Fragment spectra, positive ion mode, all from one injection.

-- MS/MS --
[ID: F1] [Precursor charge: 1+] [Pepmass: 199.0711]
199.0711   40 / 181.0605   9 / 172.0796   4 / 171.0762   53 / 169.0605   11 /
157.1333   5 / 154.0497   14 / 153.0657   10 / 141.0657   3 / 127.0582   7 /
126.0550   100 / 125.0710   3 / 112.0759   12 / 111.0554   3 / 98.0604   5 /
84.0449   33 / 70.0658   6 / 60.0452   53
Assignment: Ion formula C8H11N2O4+; adduct and structure open. Class: Carboxylic acids and derivatives. Observed at 6.4 min. Collision energy 30.
Candidates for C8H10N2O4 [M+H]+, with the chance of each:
- O=C1CC2C(=O)NC(CO)C(=O)N2C1 (in silico): 8%
- O=C1NC(CO)C(=O)N2C(=O)CCC12 (in silico): 4%
- none of these: 88%
Assigned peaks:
- 60.0452: C2H6NO+
- 70.0658: C4H8N+
- 84.0449: C4H6NO+
- 98.0604: C5H8NO+
- 112.0759: C6H10NO+ loss of C2HNO3
- 126.0550: C6H8NO2+ loss of C2H3NO2
- 153.0657: C7H9N2O2+ loss of CH2O2
- 154.0497: C7H8NO3+ loss of CH3NO
- 169.0605: C7H9N2O3+ loss of CH2O
- 171.0762: C7H11N2O3+ loss of CO
- 181.0605: C8H9N2O3+ loss of H2O
- 199.0711: precursor

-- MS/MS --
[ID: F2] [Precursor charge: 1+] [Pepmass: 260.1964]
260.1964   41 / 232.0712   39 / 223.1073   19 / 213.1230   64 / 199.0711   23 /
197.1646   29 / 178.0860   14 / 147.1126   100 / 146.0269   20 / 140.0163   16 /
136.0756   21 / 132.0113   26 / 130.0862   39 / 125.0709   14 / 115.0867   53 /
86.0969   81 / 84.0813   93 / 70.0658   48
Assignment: C12H26N3O3+; most likely C12H25N3O3 as [M+H]+. No structure assigned. Class: Carboxylic acids and derivatives. Observed at 6.4 min. Collision energy 30.
Assigned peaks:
- 70.0658: C4H8N+
- 84.0813: C5H10N+
- 86.0969: C5H12N+
- 115.0867: C5H11N2O+
- 125.0709: C6H9N2O+
- 130.0862: C6H12NO2+
- 136.0756: C8H10NO+
- 147.1126: C6H15N2O2+
- 197.1646: C11H21N2O+ loss of CH5NO2
- 260.1964: precursor

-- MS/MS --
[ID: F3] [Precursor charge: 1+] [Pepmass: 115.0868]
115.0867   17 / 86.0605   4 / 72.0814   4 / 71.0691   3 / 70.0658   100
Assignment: C5H11N2O+; most likely C5H10N2O as [M+H]+. No structure assigned. Observed at 6.4 min. Collision energy 30.
Candidates, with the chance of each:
- 3-aminopiperidin-2-one, NC1CCCNC1=O as [M+H]+: 12%
- Ornithine, NCCCC(N)C(=O)O as [M+H-H2O]+: 12%
- prolinamide, NC(=O)C1CCCN1 as [M+H]+: 11%
- none of these: 65%
Assigned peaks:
- 70.0658: C4H8N+ loss of CH3NO
- 86.0605: C4H8NO+ loss of CH3N
- 115.0867: precursor

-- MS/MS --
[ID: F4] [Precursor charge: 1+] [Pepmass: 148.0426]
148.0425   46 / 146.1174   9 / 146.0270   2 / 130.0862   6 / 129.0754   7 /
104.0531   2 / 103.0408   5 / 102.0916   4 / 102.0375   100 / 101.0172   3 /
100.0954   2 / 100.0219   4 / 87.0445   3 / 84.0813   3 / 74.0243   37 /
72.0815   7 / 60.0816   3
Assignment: C5H10NO2S+; most likely C5H9NO2S as [M+H]+. No structure assigned. Class: Carboxylic acids and derivatives. Observed at 6.5 min. Collision energy 30.
Assigned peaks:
- 72.0815: C4H10N+ loss of CO2S
- 74.0243: C2H4NO2+ loss of C3H6S
- 102.0375: C4H8NS+ loss of CH2O2
- 148.0425: precursor

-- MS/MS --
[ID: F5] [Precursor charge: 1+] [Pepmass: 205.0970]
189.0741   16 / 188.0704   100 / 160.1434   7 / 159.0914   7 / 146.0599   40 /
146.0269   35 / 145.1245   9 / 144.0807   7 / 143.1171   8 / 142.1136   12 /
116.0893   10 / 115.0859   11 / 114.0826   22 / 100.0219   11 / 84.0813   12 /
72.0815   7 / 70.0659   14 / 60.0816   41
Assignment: Ion formula C11H13N2O2+; adduct and structure open. Observed at 6.5 min. Collision energy 30.
Candidates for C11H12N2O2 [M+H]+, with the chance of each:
- Tryptophan, NC(Cc1c[nH]c2ccccc12)C(=O)O: 31%
- none of these: 69%
Assigned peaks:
- 70.0659: C4H8N+
- 84.0813: C5H10N+
- 144.0807: C10H10N+ loss of CH3NO2
- 146.0599: C9H8NO+ loss of C2H5NO
- 159.0914: C10H11N2+ loss of CH2O2
- 188.0704: C11H10NO2+ loss of NH3

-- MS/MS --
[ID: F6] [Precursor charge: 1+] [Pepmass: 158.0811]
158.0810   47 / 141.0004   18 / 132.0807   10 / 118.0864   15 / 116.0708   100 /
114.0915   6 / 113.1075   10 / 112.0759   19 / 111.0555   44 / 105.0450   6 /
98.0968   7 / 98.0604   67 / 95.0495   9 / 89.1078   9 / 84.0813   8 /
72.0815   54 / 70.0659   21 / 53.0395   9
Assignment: Ion formula C7H12NO3+; adduct and structure open. Observed at 6.5 min. Collision energy 30.
Assigned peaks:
- 53.0395: C4H5+
- 70.0659: C4H8N+ loss of C3H4O3
- 72.0815: C4H10N+ loss of C3H2O3
- 84.0813: C5H10N+ loss of C2H2O3
- 95.0495: C6H7O+ loss of CH5NO2
- 98.0604: C5H8NO+ loss of C2H4O2
- 112.0759: C6H10NO+ loss of CH2O2
- 114.0915: C6H12NO+ loss of CO2
- 116.0708: C5H10NO2+ loss of C2H2O
- 158.0810: precursor

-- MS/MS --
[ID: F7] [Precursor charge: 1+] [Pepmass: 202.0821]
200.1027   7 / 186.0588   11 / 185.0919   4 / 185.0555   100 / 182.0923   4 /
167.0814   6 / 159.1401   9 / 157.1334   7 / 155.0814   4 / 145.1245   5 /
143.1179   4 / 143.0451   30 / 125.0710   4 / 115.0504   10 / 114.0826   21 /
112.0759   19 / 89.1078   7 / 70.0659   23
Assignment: Ion formula C7H12N3O4+; adduct and structure open. Observed at 6.6 min. Collision energy 30.
Assigned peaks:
- 70.0659: C4H8N+
- 112.0759: C6H10NO+ loss of CH2N2O3
- 115.0504: C4H7N2O2+ loss of C3H5NO2
- 143.0451: C5H7N2O3+ loss of C2H5NO
- 185.0555: C7H9N2O4+ loss of NH3

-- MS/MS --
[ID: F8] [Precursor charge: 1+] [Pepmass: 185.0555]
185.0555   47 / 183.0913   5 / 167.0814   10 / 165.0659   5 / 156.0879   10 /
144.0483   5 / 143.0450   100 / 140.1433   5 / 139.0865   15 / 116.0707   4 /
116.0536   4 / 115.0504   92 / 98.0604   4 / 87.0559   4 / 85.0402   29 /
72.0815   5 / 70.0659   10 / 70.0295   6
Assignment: Ion formula C7H9N2O4+; adduct and structure open. Observed at 6.6 min. Collision energy 30.
Assigned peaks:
- 70.0295: C3H4NO+
- 70.0659: C4H8N+
- 85.0402: C3H5N2O+
- 87.0559: C3H7N2O+ loss of C4H2O3
- 98.0604: C5H8NO+ loss of C2HNO3
- 115.0504: C4H7N2O2+ loss of C3H2O2
- 143.0450: C5H7N2O3+ loss of C2H2O
- 185.0555: precursor

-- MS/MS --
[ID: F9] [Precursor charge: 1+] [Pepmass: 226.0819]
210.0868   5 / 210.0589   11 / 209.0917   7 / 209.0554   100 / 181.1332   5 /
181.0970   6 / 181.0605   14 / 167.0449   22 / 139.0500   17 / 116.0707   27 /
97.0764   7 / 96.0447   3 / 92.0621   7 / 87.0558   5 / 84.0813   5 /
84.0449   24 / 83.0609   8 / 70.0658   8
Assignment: Ion formula C9H12N3O4+; adduct and structure open. Observed at 6.6 min. Collision energy 30.
Assigned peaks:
- 70.0658: C4H8N+
- 83.0609: C4H7N2+
- 84.0449: C4H6NO+
- 84.0813: C5H10N+
- 87.0558: C3H7N2O+
- 97.0764: C5H9N2+
- 116.0707: C5H10NO2+
- 139.0500: C6H7N2O2+ loss of C3H5NO2
- 167.0449: C7H7N2O3+ loss of C2H5NO
- 181.0605: C8H9N2O3+ loss of CH3NO
- 209.0554: C9H9N2O4+ loss of NH3

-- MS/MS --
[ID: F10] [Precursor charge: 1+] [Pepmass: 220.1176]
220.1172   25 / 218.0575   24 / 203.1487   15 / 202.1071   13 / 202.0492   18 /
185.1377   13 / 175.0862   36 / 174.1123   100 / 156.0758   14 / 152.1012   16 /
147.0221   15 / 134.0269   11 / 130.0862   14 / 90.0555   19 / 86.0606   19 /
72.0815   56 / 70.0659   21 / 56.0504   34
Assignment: C9H18NO5+; most likely C9H17NO5 as [M+H]+. No structure assigned. Class: Carboxylic acids and derivatives. Observed at 6.6 min. Collision energy 30.
Candidates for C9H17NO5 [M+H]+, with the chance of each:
- CC(C)C(NC(C(=O)O)C(C)O)C(=O)O: 20%
- none of these: 80%
Assigned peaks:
- 56.0504: C3H6N+
- 70.0659: C4H8N+
- 72.0815: C4H10N+
- 86.0606: C4H8NO+
- 90.0555: C3H8NO2+
- 130.0862: C6H12NO2+ loss of C3H6O3
- 174.1123: C8H16NO3+ loss of CH2O2
- 202.1071: C9H16NO4+ loss of H2O
- 220.1172: precursor

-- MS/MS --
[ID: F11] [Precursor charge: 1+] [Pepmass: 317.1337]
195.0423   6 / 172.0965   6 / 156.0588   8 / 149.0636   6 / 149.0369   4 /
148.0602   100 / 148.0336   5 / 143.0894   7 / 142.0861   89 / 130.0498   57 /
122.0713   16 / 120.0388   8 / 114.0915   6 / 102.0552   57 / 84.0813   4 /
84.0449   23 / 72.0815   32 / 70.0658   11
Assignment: C13H21N2O7+; most likely C13H20N2O7 as [M+H]+. No structure assigned. Class: Carboxylic acids and derivatives. Observed at 6.6 min. Collision energy 30.
Candidates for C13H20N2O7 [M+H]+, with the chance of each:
- CC(=O)C(=O)NC(C(=O)NC(CCC(=O)O)C(=O)O)C(C)C (in silico): 12%
- none of these: 88%
Assigned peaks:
- 70.0658: C4H8N+
- 72.0815: C4H10N+
- 84.0449: C4H6NO+
- 84.0813: C5H10N+
- 102.0552: C4H8NO2+
- 114.0915: C6H12NO+
- 130.0498: C5H8NO3+
- 142.0861: C7H12NO2+
- 148.0602: C5H10NO4+
- 172.0965: C8H14NO3+

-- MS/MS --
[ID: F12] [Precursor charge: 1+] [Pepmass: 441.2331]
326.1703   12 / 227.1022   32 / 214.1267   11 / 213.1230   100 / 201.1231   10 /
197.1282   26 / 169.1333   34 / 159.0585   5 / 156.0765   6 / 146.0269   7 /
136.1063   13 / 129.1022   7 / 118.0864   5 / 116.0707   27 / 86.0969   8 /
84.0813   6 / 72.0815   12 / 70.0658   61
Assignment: C20H33N4O7+; most likely C20H32N4O7 as [M+H]+. No structure assigned. Observed at 6.7 min. Collision energy 30.
Candidates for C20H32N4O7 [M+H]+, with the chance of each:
- CC(C)C(NC(=O)C1CCCN1)C(=O)NC(CCC(=O)O)C(=O)N1CCCC1C(=O)O (in silico): 11%
- none of these: 89%
Assigned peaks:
- 70.0658: C4H8N+
- 72.0815: C4H10N+
- 84.0813: C5H10N+
- 86.0969: C5H12N+
- 116.0707: C5H10NO2+
- 118.0864: C5H12NO2+
- 129.1022: C6H13N2O+
- 156.0765: C6H10N3O2+
- 169.1333: C9H17N2O+
- 197.1282: C10H17N2O2+
- 201.1231: C9H17N2O3+
- 213.1230: C10H17N2O3+
- 227.1022: C10H15N2O4+
- 326.1703: C15H24N3O5+

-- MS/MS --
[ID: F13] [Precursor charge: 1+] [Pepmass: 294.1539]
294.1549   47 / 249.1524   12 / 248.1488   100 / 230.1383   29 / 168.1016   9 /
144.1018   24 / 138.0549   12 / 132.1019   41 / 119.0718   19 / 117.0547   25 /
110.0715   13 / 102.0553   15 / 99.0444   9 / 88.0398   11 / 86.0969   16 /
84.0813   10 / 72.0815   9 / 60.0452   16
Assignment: C12H24NO7+; most likely C12H23NO7 as [M+H]+. No structure assigned. Class: Carboxylic acids and derivatives. Observed at 6.7 min. Collision energy 30.
Assigned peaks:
- 60.0452: C2H6NO+
- 72.0815: C4H10N+
- 84.0813: C5H10N+
- 86.0969: C5H12N+
- 88.0398: C3H6NO2+
- 99.0444: C5H7O2+
- 102.0553: C4H8NO2+
- 117.0547: C5H9O3+
- 132.1019: C6H14NO2+
- 138.0549: C7H8NO2+
- 144.1018: C7H14NO2+
- 168.1016: C9H14NO2+
- 230.1383: C11H20NO4+ loss of CH2O2 + H2O
- 248.1488: C11H22NO5+ loss of CH2O2
- 294.1549: precursor

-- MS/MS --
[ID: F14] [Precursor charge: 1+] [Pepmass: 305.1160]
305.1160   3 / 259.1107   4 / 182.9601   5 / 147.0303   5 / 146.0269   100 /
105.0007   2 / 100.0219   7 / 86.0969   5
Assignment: C12H21N2O5S+; most likely C12H20N2O5S as [M+H]+. No structure assigned. Class: Carboxylic acids and derivatives. Observed at 6.7 min. Collision energy 30.
Assigned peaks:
- 86.0969: C5H12N+
- 100.0219: C4H6NS+
- 146.0269: C5H8NO2S+
- 305.1160: precursor

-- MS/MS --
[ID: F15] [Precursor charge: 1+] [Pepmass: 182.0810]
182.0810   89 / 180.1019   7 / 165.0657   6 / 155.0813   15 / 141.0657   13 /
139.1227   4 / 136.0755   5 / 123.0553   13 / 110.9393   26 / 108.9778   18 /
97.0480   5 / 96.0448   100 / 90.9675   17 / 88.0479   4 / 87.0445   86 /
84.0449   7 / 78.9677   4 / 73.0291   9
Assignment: Ion formula C9H12NO3+; adduct and structure open. Observed at 6.7 min. Collision energy 30.
Assigned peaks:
- 73.0291: C3H5O2+
- 84.0449: C4H6NO+ loss of C5H6O2
- 87.0445: C4H7O2+ loss of C5H5NO
- 96.0448: C5H6NO+ loss of C4H6O2
- 136.0755: C8H10NO+ loss of CH2O2
- 182.0810: precursor

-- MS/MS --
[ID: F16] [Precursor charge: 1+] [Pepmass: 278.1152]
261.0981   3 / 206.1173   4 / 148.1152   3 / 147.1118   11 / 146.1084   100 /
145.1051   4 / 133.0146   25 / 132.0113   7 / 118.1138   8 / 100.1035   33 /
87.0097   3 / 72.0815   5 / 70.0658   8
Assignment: Unknown. Observed at 6.7 min. Collision energy 30.

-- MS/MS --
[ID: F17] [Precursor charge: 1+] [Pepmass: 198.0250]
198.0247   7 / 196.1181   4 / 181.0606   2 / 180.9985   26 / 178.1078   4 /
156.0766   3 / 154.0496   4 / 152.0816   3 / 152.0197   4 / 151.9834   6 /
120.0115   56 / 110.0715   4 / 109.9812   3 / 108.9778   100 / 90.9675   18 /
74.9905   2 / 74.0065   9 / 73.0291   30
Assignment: C5H12NO3S2+; most likely C5H11NO3S2 as [M+H]+. No structure assigned. Class: Carboxylic acids and derivatives. Observed at 6.7 min. Collision energy 30.
Candidates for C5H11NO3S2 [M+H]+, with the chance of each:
- S-(2-Hydroxyethylmercapto)-cysteine, NC(CSSCCO)C(=O)O: 48%
- CC(O)SSCC(N)C(=O)O (in silico): 3%
- none of these: 49%
Assigned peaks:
- 73.0291: C3H5O2+
- 74.0065: C2H4NS+
- 90.9675: C2H3S2+
- 108.9778: C2H5OS2+ loss of C3H7NO2
- 120.0115: C3H6NO2S+ loss of C2H6OS
- 151.9834: C3H6NO2S2+ loss of C2H6O
- 152.0197: C4H10NOS2+ loss of CH2O2
- 180.9985: C5H9O3S2+ loss of NH3
- 198.0247: precursor

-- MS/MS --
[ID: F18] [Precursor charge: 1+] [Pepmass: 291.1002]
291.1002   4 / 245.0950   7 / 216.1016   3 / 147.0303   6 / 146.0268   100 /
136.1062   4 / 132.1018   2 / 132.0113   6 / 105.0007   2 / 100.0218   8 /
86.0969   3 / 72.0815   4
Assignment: C11H19N2O5S+; most likely C11H18N2O5S as [M+H]+. No structure assigned. Class: Carboxylic acids and derivatives. Observed at 6.8 min. Collision energy 30.
Candidates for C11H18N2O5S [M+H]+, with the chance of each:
- CC(C)C(NC(=O)C1CSCC(C(=O)O)N1)C(=O)O (in silico): 9%
- CC(C)C(NC(=O)C1(C)NC(C(=O)O)CS1)C(=O)O (in silico): 8%
- none of these: 83%
Assigned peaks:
- 100.0218: C4H6NS+
- 132.0113: C4H6NO2S+
- 146.0268: C5H8NO2S+
- 245.0950: C10H17N2O3S+ loss of CH2O2
- 291.1002: precursor

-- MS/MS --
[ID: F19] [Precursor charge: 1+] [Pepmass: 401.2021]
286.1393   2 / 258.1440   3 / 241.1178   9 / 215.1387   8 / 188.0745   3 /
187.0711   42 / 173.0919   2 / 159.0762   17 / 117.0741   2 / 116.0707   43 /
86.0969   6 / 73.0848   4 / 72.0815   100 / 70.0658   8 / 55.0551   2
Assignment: C17H29N4O7+; most likely C17H28N4O7 as [M+H]+. No structure assigned. Observed at 6.8 min. Collision energy 30.
Assigned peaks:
- 70.0658: C4H8N+
- 72.0815: C4H10N+
- 86.0969: C5H12N+
- 116.0707: C5H10NO2+
- 159.0762: C6H11N2O3+
- 187.0711: C7H11N2O4+
- 215.1387: C10H19N2O3+
- 241.1178: C11H17N2O4+

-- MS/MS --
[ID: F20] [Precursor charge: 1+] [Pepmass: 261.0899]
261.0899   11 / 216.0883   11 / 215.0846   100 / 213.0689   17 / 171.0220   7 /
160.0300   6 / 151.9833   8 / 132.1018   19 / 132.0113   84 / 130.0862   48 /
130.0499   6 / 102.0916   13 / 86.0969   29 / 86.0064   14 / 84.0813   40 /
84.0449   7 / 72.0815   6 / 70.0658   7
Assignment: C10H17N2O4S+; most likely C10H16N2O4S as [M+H]+. No structure assigned. Class: Carboxylic acids and derivatives. Observed at 6.8 min. Collision energy 30.
Assigned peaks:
- 70.0658: C4H8N+
- 72.0815: C4H10N+
- 84.0449: C4H6NO+
- 84.0813: C5H10N+
- 86.0064: C3H4NS+
- 86.0969: C5H12N+
- 102.0916: C5H12NO+
- 130.0499: C5H8NO3+
- 130.0862: C6H12NO2+
- 132.0113: C4H6NO2S+
- 132.1018: C6H14NO2+
- 171.0220: C6H7N2O2S+ loss of C4H10O2
- 213.0689: C9H13N2O2S+ loss of CH4O2
- 215.0846: C9H15N2O2S+ loss of CH2O2
- 261.0899: precursor

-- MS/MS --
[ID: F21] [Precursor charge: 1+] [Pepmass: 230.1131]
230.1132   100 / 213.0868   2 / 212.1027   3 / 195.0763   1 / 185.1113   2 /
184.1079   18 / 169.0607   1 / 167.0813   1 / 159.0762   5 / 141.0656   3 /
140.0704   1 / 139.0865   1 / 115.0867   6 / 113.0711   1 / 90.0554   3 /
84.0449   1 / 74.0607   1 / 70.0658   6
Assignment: Ion formula C9H16N3O4+; adduct and structure open. Observed at 6.8 min. Collision energy 30.
Assigned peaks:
- 70.0658: C4H8N+
- 74.0607: C3H8NO+
- 84.0449: C4H6NO+
- 90.0554: C3H8NO2+
- 113.0711: C5H9N2O+
- 115.0867: C5H11N2O+
- 139.0865: C7H11N2O+ loss of C2H5NO3
- 140.0704: C7H10NO2+ loss of C2H6N2O2
- 141.0656: C6H9N2O2+ loss of C3H7NO2
- 159.0762: C6H11N2O3+ loss of C3H5NO
- 167.0813: C8H11N2O2+ loss of CH5NO2
- 169.0607: C7H9N2O3+ loss of C2H7NO
- 184.1079: C8H14N3O2+ loss of CH2O2
- 195.0763: C9H11N2O3+ loss of H2O + NH3
- 212.1027: C9H14N3O3+ loss of H2O
- 213.0868: C9H13N2O4+ loss of NH3
- 230.1132: precursor

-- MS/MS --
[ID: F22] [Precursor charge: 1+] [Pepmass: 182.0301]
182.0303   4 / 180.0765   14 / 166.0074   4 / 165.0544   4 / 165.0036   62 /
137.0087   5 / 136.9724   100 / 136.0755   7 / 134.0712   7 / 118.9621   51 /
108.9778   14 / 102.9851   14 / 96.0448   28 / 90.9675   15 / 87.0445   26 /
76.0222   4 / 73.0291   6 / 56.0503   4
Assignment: Ion formula C5H12NO2S2+; adduct and structure open. Observed at 6.8 min. Collision energy 30.
Assigned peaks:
- 73.0291: C3H5O2+
- 76.0222: C2H6NS+
- 87.0445: C4H7O2+ loss of CH5NS2
- 90.9675: C2H3S2+ loss of C3H9NO2
- 96.0448: C5H6NO+ loss of H6OS2
- 102.9851: C3H3O2S+ loss of C2H9NS
- 108.9778: C2H5OS2+ loss of C3H7NO
- 118.9621: C3H3OS2+ loss of C2H9NO
- 136.9724: C3H5O2S2+ loss of C2H7N
- 137.0087: C4H9OS2+ loss of CH3NO
- 165.0036: C5H9O2S2+ loss of NH3
- 182.0303: precursor

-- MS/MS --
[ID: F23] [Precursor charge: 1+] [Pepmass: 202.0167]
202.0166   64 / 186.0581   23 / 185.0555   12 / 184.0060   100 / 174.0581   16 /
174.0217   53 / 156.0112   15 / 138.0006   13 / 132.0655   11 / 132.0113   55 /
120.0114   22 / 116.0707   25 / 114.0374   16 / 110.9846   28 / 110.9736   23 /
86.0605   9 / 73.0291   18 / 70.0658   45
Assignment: Ion formula C7H8NO4S+; adduct and structure open. Observed at 6.8 min. Collision energy 30.
Assigned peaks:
- 70.0658: C4H8N+
- 73.0291: C3H5O2+
- 86.0605: C4H8NO+
- 114.0374: C5H8NS+ loss of C2O4
- 120.0114: C3H6NO2S+ loss of C4H2O2
- 132.0113: C4H6NO2S+ loss of C3H2O2
- 138.0006: C6H4NOS+ loss of CH2O2 + H2O
- 156.0112: C6H6NO2S+ loss of CH2O2
- 174.0217: C6H8NO3S+ loss of CO
- 184.0060: C7H6NO3S+ loss of H2O
- 202.0166: precursor

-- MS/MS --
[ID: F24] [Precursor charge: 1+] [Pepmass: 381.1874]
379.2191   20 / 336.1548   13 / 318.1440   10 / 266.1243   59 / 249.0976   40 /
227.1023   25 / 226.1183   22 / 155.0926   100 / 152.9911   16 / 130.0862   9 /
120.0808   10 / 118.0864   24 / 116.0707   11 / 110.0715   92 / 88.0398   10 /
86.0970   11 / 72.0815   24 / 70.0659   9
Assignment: C16H25N6O5+; most likely C16H24N6O5 as [M+H]+. No structure assigned. Class: Carboxylic acids and derivatives. Observed at 6.9 min. Collision energy 30.
Candidates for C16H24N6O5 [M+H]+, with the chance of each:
- NC(=O)CCC(NC(=O)C(N)Cc1cnc[nH]1)C(=O)N1CCCC1C(=O)O: 43%
- none of these: 57%
Assigned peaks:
- 70.0659: C4H8N+
- 72.0815: C4H10N+
- 86.0970: C5H12N+
- 88.0398: C3H6NO2+
- 110.0715: C5H8N3+
- 116.0707: C5H10NO2+
- 118.0864: C5H12NO2+
- 120.0808: C8H10N+
- 130.0862: C6H12NO2+
- 155.0926: C6H11N4O+
- 226.1183: C10H16N3O3+
- 227.1023: C10H15N2O4+
- 249.0976: C11H13N4O3+
- 266.1243: C11H16N5O3+

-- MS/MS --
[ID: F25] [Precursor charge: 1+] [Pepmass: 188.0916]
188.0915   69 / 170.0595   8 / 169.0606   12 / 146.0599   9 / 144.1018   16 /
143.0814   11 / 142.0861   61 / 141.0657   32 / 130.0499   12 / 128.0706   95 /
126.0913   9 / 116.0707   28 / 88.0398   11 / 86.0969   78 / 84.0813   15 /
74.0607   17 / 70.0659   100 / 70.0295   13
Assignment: Ion formula C8H14NO4+; adduct and structure open. Class: Carboxylic acids and derivatives. Observed at 6.9 min. Collision energy 30.
Assigned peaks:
- 70.0295: C3H4NO+
- 70.0659: C4H8N+
- 74.0607: C3H8NO+
- 84.0813: C5H10N+
- 86.0969: C5H12N+
- 88.0398: C3H6NO2+
- 116.0707: C5H10NO2+ loss of C3H4O2
- 126.0913: C7H12NO+ loss of CH2O3
- 128.0706: C6H10NO2+ loss of C2H4O2
- 130.0499: C5H8NO3+ loss of C3H6O
- 142.0861: C7H12NO2+ loss of CH2O2
- 144.1018: C7H14NO2+ loss of CO2
- 188.0915: precursor

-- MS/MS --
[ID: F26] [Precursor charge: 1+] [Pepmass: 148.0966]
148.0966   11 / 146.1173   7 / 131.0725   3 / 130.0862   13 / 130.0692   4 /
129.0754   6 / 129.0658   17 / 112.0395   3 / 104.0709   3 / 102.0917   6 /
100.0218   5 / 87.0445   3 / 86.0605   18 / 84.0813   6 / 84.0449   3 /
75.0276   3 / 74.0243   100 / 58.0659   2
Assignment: Ion formula C6H14NO3+; adduct and structure open. Class: Carboxylic acids and derivatives. Observed at 6.9 min. Collision energy 30.
Assigned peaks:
- 74.0243: C2H4NO2+ loss of C4H10O
- 84.0813: C5H10N+ loss of CH2O2 + H2O
- 86.0605: C4H8NO+ loss of C2H6O2
- 102.0917: C5H12NO+ loss of CH2O2
- 130.0862: C6H12NO2+ loss of H2O
- 148.0966: precursor

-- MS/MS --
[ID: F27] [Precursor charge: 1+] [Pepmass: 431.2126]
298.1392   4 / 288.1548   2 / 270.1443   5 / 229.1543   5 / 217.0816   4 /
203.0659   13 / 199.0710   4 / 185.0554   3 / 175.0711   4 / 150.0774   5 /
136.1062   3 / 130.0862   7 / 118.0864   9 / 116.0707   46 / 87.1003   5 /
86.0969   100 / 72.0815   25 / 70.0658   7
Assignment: C18H31N4O8+; most likely C18H30N4O8 as [M+H]+. No structure assigned. Observed at 6.9 min. Collision energy 30.
Candidates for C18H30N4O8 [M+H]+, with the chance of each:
- CC(C)CC(NC(=O)C(CC(=O)O)NC(=O)C(N)CO)C(=O)N1CCCC1C(=O)O (in silico): 9%
- CCC(C)C(NC(=O)C(CC(=O)O)NC(=O)C(N)CO)C(=O)N1CCCC1C(=O)O (in silico): 3%
- none of these: 88%
Assigned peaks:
- 70.0658: C4H8N+
- 72.0815: C4H10N+
- 86.0969: C5H12N+
- 116.0707: C5H10NO2+
- 118.0864: C5H12NO2+
- 130.0862: C6H12NO2+
- 175.0711: C6H11N2O4+
- 203.0659: C7H11N2O5+
- 229.1543: C11H21N2O3+
- 270.1443: C12H20N3O4+

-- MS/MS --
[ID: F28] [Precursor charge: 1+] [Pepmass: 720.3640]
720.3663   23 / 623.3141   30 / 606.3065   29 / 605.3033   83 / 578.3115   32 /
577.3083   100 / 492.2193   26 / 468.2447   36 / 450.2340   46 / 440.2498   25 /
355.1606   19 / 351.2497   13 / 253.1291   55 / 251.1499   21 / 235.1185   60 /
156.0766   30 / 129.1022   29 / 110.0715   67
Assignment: C32H50N9O10+; most likely C32H49N9O10 as [M+H]+. No structure assigned. Class: Polypeptides. Observed at 6.9 min. Collision energy 30.
Assigned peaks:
- 110.0715: C5H8N3+
- 129.1022: C6H13N2O+
- 156.0766: C6H10N3O2+
- 492.2193: C21H30N7O7+
- 577.3083: C26H41N8O7+
- 605.3033: C27H41N8O8+
- 623.3141: C27H43N8O9+ loss of C5H7NO
- 720.3663: precursor

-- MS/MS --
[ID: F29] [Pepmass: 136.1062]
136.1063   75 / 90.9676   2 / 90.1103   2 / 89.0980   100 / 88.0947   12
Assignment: Unknown. Observed at 6.9 min. Collision energy 30.

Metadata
Organism or sample type: Mus musculus gut microbiota
Instrument: Thermo Q Exactive Orbitrap
Treatment: 13C-inulin
Time: 24 h
Material: culture medium of fecal microbiota
Method: HILIC positive mode
Dose: 4 g/L
Sample metadata: matrix: Media
Title: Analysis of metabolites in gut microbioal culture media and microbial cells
